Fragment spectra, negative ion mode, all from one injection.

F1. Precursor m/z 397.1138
193.0506:999[C10H9O4-] 134.0374:619[C8H6O2-•] 178.0272:349[C9H6O4-•] 149.0609:184[C9H9O2-] 137.0244:97[C7H5O3-] 194.0538:69 59.0138:44[C2H3O2-] 135.0405:37 139.0402:35 179.0300:34 133.0296:27 121.0295:21 87.0089:20
Likely formula C18H22O10 ([M-H]-, ion C18H21O10-). Energy setting: 27.5.

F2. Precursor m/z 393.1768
393.1763:999[precursor] 261.1341:710[C12H21O6-] 59.0138:597[C2H3O2-] 71.0138:519[C3H3O2-] 101.0244:483[C4H5O3-] 73.0294:253[C3H5O2-] 85.0295:243[C4H5O2-] 161.0456:189[C6H9O5-] 113.0245:180[C5H5O3-] 145.0295:169[C9H5O2-] 262.1082:136 89.0244:120[C3H5O3-] 99.0088:105[C4H3O3-] 83.0138:91[C4H3O2-] 87.0088:91[C3H3O3-] 109.0294:71[C6H5O2-] 135.0449:54[C8H7O2-] 262.1374:53 159.0299:50[C6H7O5-] 72.9931:37[C2HO3-] 103.0038:36[C3H3O4-] 55.0187:35[C3H3O-]
Likely formula C17H30O10 ([M-H]-, ion C17H29O10-). Class: Fatty Acyls. Energy setting: 27.5.

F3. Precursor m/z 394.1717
394.1717:999[precursor] 160.0980:460[C7H14NO3-] 71.0139:367[C3H3O2-] 59.0138:310[C2H3O2-] 101.0244:132[C4H5O3-] 89.0245:130[C3H5O3-] 85.0659:114[C5H9O-] 113.0245:60[C5H5O3-] 322.1503:59 116.9286:53 88.0406:50[C3H6NO2-] 119.0352:49[C4H7O4-] 85.0296:47[C4H5O2-] 161.0455:31[C6H9O5-] 142.0871:28[C7H12NO2-] 57.0345:26[C3H5O-] 161.1011:23 87.0089:22[C3H3O3-] 376.1606:21 72.9931:20[C2HO3-] 113.0610:20[C6H9O2-] 61.9883:18
Composition C16H28NO10-; not identified further. Energy setting: 27.5.

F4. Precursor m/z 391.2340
59.0138:999[C2H3O2-] 71.0138:997[C3H3O2-] 101.0245:873[C4H5O3-] 391.2335:684[precursor] 89.0245:585[C3H5O3-] 113.0245:430[C5H5O3-] 161.0456:396[C6H9O5-] 85.0296:389[C4H5O2-] 119.0351:288[C4H7O4-] 73.0295:240[C3H5O2-] 83.0139:137[C4H3O2-] 159.0300:89[C6H7O5-] 99.0089:87[C4H3O3-] 95.0139:82[C5H3O2-] 229.1812:71[C13H25O3-] 87.0089:70[C3H3O3-] 55.0188:68[C3H3O-] 57.0345:67[C3H5O-] 143.0349:64[C6H7O4-] 72.9931:59[C2HO3-] 179.0560:58 58.0059:47
Level 3: related to the [M-H]- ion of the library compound, CC(O)C=CC1C(C)C(OC2OC(CO)C(O)C(O)C2O)C(O)CC1(C)C, with +H2 (+2.0157 Da). Formula C19H36O8, [M-H]-. Energy setting: 27.5.

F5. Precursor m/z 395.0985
135.0453:999[C8H7O2-] 179.0351:903[C9H7O4-] 112.9882:249[C4HO4-] 59.0138:238[C2H3O2-] 219.0299:201[C11H7O5-] 161.0247:162[C9H5O3-] 87.0087:143[C3H3O3-] 233.0666:139[C9H13O7-] 103.0039:126[C3H3O4-] 293.0304:122[C13H9O8-] 163.0400:117[C9H7O3-] 130.9987:103[C4H3O5-] 134.0376:98 136.0484:64 180.0381:63 101.0608:61[C5H9O2-] 191.0344:59 133.0294:58[C8H5O2-] 231.0293:50 139.0038:47 109.0295:41[C6H5O2-] 137.0244:38
Likely formula C18H20O10 ([M-H]-, ion C18H19O10-). Energy setting: 27.5.

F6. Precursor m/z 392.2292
61.9883:999 121.0294:59[C7H5O2-] 59.0136:45[C2H3O2-] 70.9176:42 96.9600:35 87.0092:20
Precursor ion composition C18H34NO8-; no structure assigned. Energy setting: 27.5.

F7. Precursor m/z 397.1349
59.0138:999[C2H3O2-] 71.0138:933[C3H3O2-] 397.1348:841[precursor] 101.0244:839[C4H5O3-] 89.0244:795[C3H5O3-] 113.0245:300[C5H5O3-] 125.0244:269[C6H5O3-] 119.0350:256[C4H7O4-] 85.0295:230[C4H5O2-] 235.0819:221 73.0295:218[C3H5O2-] 87.0087:218[C3H3O3-] 97.0295:177[C5H5O2-] 161.0454:175[C6H9O5-] 143.0349:134[C6H7O4-] 83.0140:122[C4H3O2-] 72.9931:96[C2HO3-] 99.0089:87[C4H3O3-] 95.0140:77[C5H3O2-] 69.0346:68 179.0557:68[C6H11O6-] 61.9882:64
Level 3: related to the [M-H]- ion of Palatinose, O=C(CO)C(O)C(O)C(O)COC1OC(CO)C(O)C(O)C1O, with +C3H4O (+56.0262 Da). Formula C15H26O12, [M-H]-. The link is tentative. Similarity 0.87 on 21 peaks. Energy setting: 27.5.

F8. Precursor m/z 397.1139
134.0374:999[C8H6O2-•] 149.0609:977[C9H9O2-] 193.0507:681[C10H9O4-] 59.0138:347[C2H3O2-] 178.0272:185 106.0424:175[C7H6O-•] 71.0139:81[C3H3O2-] 137.0244:73 61.9883:57 194.0543:48 101.0245:45[C4H5O3-] 150.0643:44 85.0294:38[C4H5O2-] 133.0292:38[C8H5O2-] 135.0437:38 161.0455:35[C6H9O5-] 73.0295:34 113.0243:33[C5H5O3-] 87.0087:27 179.0338:24 121.0300:23 149.0087:22
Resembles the [M-H]- spectrum of 3-[4-methoxy-2-[(2S,3R,4S,5S,6R)-3,4,5-trihydroxy-6-(hydroxymethyl)oxan-2-yl]oxyphenyl]prop-2-enoic acid (COc1ccc(C=CC(=O)O)c(OC2OC(CO)C(O)C(O)C2O)c1, m/z 355.1035); the precursor differs by +C2H2O. So [M-H]- of C18H22O10. Likely change: an acetyl group added. The link is tentative. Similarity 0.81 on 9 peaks. Energy setting: 27.5.

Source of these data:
Organism listed for the study: Pterocarpus macrocarpus
Instrument: Q Exactive
Project: Reference metabolome of Pterocarpus macrocarpus, several tissues, redundant spectra removed
